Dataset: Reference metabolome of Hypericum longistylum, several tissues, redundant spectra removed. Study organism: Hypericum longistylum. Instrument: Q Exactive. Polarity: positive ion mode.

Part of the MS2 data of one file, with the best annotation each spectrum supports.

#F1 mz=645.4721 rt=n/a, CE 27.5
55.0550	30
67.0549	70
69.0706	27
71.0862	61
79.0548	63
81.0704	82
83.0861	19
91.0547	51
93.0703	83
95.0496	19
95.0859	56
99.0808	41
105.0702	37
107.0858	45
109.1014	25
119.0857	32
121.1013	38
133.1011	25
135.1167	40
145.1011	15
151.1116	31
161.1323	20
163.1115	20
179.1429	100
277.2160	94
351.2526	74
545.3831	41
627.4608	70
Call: Ion C39H65O7+, likely [M+H]+ of C39H64O7; structure open. Confidence 0.81.
Peaks:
55.0550 C4H7+
67.0549 C5H7+
69.0706 C5H9+
71.0862 C5H11+
79.0548 C6H7+
81.0704 C6H9+
83.0861 C6H11+
91.0547 C7H7+
93.0703 C7H9+
95.0496 C6H7O+
95.0859 C7H11+
99.0808 C6H11O+
105.0702 C8H9+
107.0858 C8H11+
109.1014 C8H13+
119.0857 C9H11+
121.1013 C9H13+
133.1011 C10H13+
135.1167 C10H15+
145.1011 C11H13+
151.1116 C10H15O+
161.1323 C12H17+
163.1115 C11H15O+
179.1429 C12H19O+
277.2160 C18H29O2+
351.2526 C21H35O4+
545.3831 C33H53O6+
627.4608 C39H63O6+

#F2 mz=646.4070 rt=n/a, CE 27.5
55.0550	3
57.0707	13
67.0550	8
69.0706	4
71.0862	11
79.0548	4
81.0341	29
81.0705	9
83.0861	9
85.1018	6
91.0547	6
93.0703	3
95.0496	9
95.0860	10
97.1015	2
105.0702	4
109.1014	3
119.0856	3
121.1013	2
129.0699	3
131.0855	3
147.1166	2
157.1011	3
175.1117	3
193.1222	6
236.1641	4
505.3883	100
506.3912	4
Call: Ion formula C33H61NO9P+; adduct and structure open. Confidence 0.98.
Peaks:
57.0707 C4H9+
67.0550 C5H7+
71.0862 C5H11+
79.0548 C6H7+
81.0341 C5H5O+
81.0705 C6H9+
83.0861 C6H11+
85.1018 C6H13+
91.0547 C7H7+
95.0496 C6H7O+
95.0860 C7H11+
105.0702 C8H9+
193.1222 C12H17O2+
505.3883 C31H53O5+

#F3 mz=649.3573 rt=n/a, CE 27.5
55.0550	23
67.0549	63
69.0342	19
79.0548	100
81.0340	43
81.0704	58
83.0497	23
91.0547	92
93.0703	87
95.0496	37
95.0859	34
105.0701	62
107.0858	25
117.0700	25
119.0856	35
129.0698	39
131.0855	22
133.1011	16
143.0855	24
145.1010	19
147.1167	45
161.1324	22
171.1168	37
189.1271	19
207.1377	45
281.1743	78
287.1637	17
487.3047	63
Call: Ion formula C35H53O11+; adduct and structure open. Confidence 0.94.
Peaks:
55.0550 C4H7+
67.0549 C5H7+
69.0342 C4H5O+
79.0548 C6H7+
81.0340 C5H5O+
81.0704 C6H9+
83.0497 C5H7O+
91.0547 C7H7+
93.0703 C7H9+
95.0496 C6H7O+
95.0859 C7H11+
105.0701 C8H9+
107.0858 C8H11+
117.0700 C9H9+
119.0856 C9H11+
129.0698 C10H9+
131.0855 C10H11+
133.1011 C10H13+
143.0855 C11H11+
145.1010 C11H13+
147.1167 C11H15+
161.1324 C12H17+
171.1168 C13H15+
189.1271 C13H17O+
207.1377 C13H19O2+
281.1743 C16H25O4+
287.1637 C18H23O3+
487.3047 C29H43O6+

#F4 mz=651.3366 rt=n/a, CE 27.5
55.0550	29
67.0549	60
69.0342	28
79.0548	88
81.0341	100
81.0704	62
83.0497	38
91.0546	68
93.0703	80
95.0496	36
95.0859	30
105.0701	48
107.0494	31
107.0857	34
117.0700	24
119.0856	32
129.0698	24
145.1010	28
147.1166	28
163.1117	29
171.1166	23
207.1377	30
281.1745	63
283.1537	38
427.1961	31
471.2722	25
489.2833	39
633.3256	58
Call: Ion formula C34H51O12+; adduct and structure open. Confidence 0.97.
Peaks:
55.0550 C4H7+
67.0549 C5H7+
69.0342 C4H5O+
79.0548 C6H7+
81.0341 C5H5O+
81.0704 C6H9+
83.0497 C5H7O+
91.0546 C7H7+
93.0703 C7H9+
95.0496 C6H7O+
95.0859 C7H11+
105.0701 C8H9+
107.0494 C7H7O+
107.0857 C8H11+
117.0700 C9H9+
119.0856 C9H11+
129.0698 C10H9+
145.1010 C11H13+
147.1166 C11H15+
163.1117 C11H15O+
171.1166 C13H15+
207.1377 C13H19O2+
281.1745 C16H25O4+
283.1537 C15H23O5+
427.1961 C21H31O9+
489.2833 C28H41O7+
633.3256 C34H49O11+

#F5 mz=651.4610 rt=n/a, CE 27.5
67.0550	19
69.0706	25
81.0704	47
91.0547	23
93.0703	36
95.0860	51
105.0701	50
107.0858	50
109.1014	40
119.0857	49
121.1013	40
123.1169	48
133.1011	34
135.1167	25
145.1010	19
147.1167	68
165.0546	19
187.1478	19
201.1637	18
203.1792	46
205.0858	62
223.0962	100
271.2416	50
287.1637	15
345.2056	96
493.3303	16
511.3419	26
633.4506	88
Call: Best ion formula, uncertain: C41H63O6+. Confidence 0.68.
Peaks:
67.0550 C5H7+
69.0706 C5H9+
81.0704 C6H9+
91.0547 C7H7+
93.0703 C7H9+
95.0860 C7H11+
105.0701 C8H9+
107.0858 C8H11+
109.1014 C8H13+
119.0857 C9H11+
121.1013 C9H13+
123.1169 C9H15+
133.1011 C10H13+
135.1167 C10H15+
145.1010 C11H13+
147.1167 C11H15+
165.0546 C9H9O3+
187.1478 C14H19+
201.1637 C15H21+
203.1792 C15H23+
205.0858 C12H13O3+
223.0962 C12H15O4+
271.2416 C20H31+
287.1637 C18H23O3+
345.2056 C21H29O4+
493.3303 C32H45O4+
511.3419 C32H47O5+
633.4506 C41H61O5+

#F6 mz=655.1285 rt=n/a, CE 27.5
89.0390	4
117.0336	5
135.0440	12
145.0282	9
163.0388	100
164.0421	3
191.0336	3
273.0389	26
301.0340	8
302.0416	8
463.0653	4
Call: Level 4: C31H26O16 | [M+H]+.
Peaks:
89.0390 C7H5+
117.0336 C8H5O+
135.0440 C8H7O2+
145.0282 C9H5O2+
163.0388 C9H7O3+
273.0389 C14H9O6+
301.0340 C15H9O7+

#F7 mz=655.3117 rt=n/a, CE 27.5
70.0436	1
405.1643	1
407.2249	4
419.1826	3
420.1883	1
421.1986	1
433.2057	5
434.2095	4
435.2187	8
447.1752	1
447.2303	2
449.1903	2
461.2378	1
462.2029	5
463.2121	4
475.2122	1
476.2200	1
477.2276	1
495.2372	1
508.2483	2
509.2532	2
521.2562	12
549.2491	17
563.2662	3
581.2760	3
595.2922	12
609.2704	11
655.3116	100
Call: Ion C37H43N4O7+, likely [M+H]+ of C37H42N4O7; structure open. Confidence 0.93.
Peaks:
419.1826 C21H27N2O7+
421.1986 C21H29N2O7+
433.2057 C30H27NO2+•
447.1752 C34H23O+
447.2303 C30H29N3O+•
449.1903 C34H25O+
462.2029 C26H28N3O5+
495.2372 C29H35O7+
508.2483 C33H34NO4+
549.2491 C33H33N4O4+
563.2662 C34H35N4O4+
581.2760 C34H37N4O5+
595.2922 C35H39N4O5+
609.2704 C35H37N4O6+
655.3116 C37H43N4O7+ precursor

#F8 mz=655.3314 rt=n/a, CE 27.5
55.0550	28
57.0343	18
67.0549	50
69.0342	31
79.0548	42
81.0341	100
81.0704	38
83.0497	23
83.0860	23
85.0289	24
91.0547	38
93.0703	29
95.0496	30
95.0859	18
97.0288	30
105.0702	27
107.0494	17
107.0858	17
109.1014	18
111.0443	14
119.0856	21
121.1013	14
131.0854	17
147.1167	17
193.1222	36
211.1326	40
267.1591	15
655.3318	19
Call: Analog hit: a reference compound | C=C1CCC2C(C)(COC3OC(COC(=O)CC(=O)O)C(O)C(O)C3O)CCCC2(C)C1CCC1=CCOC1=O | [M+H]+ | delta +88.0524 | +C4H8O2. So [M+H]+ of C33H50O13. The scaffold is a hypothesis.
Peaks:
55.0550 C4H7+
57.0343 C3H5O+
67.0549 C5H7+
69.0342 C4H5O+
79.0548 C6H7+
81.0341 C5H5O+
81.0704 C6H9+
83.0497 C5H7O+
83.0860 C6H11+
85.0289 C4H5O2+
91.0547 C7H7+
93.0703 C7H9+
95.0496 C6H7O+
95.0859 C7H11+
97.0288 C5H5O2+
105.0702 C8H9+
107.0858 C8H11+
109.1014 C8H13+
111.0443 C6H7O2+
119.0856 C9H11+
121.1013 C9H13+
131.0854 C10H11+
147.1167 C11H15+
193.1222 C12H17O2+
655.3318 C33H51O13+ precursor
